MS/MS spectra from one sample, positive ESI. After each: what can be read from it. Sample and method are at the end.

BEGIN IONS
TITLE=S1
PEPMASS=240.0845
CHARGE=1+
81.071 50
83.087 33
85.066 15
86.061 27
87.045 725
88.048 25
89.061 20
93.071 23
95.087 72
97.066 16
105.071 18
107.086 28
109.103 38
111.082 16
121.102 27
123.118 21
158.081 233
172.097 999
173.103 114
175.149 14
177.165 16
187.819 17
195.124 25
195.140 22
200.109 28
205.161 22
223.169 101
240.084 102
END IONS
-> C9H15NNaO5+; most likely C9H15NO5 as [M+Na]+. No structure assigned. Another ion of the same compound would help confirm this. Elutes at 262 s.
Assigned peaks: m/z 87.045 C4H7O2+ | m/z 158.081 C7H12NO3+ (loss of C2H3NaO2) | m/z 172.097 C8H14NO3+ (loss of CHNaO2) | m/z 240.084 C9H15NNaO5+ precursor

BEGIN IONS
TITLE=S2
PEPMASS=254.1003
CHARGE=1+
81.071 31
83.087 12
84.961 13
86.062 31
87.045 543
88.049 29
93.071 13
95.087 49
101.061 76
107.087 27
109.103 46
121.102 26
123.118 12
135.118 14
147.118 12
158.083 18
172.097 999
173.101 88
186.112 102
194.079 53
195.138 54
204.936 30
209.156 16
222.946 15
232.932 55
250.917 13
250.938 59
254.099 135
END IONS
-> C10H17NNaO5+; most likely C10H17NO5 as [M+Na]+. No structure assigned. Another ion of the same compound would help confirm this. Elutes at 270 s.
Assigned peaks: m/z 87.045 C4H7O2+ | m/z 172.097 C8H14NO3+ (loss of C2H3NaO2) | m/z 186.112 C9H16NO3+ (loss of CHNaO2) | m/z 194.079 C8H13NNaO3+ (loss of C2H4O2) | m/z 254.099 C10H17NNaO5+ precursor

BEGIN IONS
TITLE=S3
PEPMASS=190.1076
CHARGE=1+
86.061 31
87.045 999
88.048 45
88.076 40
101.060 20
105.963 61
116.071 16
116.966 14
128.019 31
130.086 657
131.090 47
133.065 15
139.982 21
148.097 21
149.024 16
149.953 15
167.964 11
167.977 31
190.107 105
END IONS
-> Ion formula C8H16NO4+; adduct and structure open. Likely class: Carboxylic acids and derivatives. Elutes at 268 s.
Assigned peaks: m/z 87.045 C4H7O2+ | m/z 130.086 C6H12NO2+ (loss of C2H4O2) | m/z 190.107 C8H16NO4+ precursor

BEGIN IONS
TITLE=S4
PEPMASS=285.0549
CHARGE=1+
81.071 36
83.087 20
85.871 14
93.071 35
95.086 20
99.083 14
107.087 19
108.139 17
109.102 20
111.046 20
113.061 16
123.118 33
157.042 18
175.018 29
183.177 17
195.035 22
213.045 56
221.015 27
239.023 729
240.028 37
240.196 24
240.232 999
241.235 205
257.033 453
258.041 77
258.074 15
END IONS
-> No annotation. Elutes at 260 s.

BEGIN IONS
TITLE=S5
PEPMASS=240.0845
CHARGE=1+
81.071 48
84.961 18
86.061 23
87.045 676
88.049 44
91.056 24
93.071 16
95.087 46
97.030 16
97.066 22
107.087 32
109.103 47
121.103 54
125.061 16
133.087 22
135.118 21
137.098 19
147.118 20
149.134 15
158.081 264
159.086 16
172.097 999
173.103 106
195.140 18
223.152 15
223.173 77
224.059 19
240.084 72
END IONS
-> C9H15NNaO5+; most likely C9H15NO5 as [M+Na]+. No structure assigned. Another ion of the same compound would help confirm this. Elutes at 268 s.
Assigned peaks: m/z 87.045 C4H7O2+ | m/z 158.081 C7H12NO3+ (loss of C2H3NaO2) | m/z 172.097 C8H14NO3+ (loss of CHNaO2) | m/z 240.084 C9H15NNaO5+ precursor

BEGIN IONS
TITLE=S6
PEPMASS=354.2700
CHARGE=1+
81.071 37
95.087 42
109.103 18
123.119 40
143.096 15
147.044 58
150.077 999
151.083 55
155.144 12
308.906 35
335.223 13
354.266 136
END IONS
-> No confident match or formula. Elutes at 269 s.

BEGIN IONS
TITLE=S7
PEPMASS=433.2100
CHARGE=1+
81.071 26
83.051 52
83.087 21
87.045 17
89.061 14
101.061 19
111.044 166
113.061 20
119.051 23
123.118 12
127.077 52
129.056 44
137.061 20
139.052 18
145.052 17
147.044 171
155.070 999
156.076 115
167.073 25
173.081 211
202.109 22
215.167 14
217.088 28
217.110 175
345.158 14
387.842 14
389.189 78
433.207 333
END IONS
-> No annotation. Elutes at 266 s.

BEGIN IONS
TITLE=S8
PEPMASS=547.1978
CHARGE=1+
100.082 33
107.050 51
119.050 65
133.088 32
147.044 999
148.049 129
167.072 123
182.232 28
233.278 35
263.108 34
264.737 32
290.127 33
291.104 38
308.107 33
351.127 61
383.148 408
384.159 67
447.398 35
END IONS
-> No annotation. Elutes at 271 s.

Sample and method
Organism or sample type: Zea mays
Instrument: Q-Exactive
This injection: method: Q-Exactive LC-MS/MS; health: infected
Project: 3D-Maize I
MassIVE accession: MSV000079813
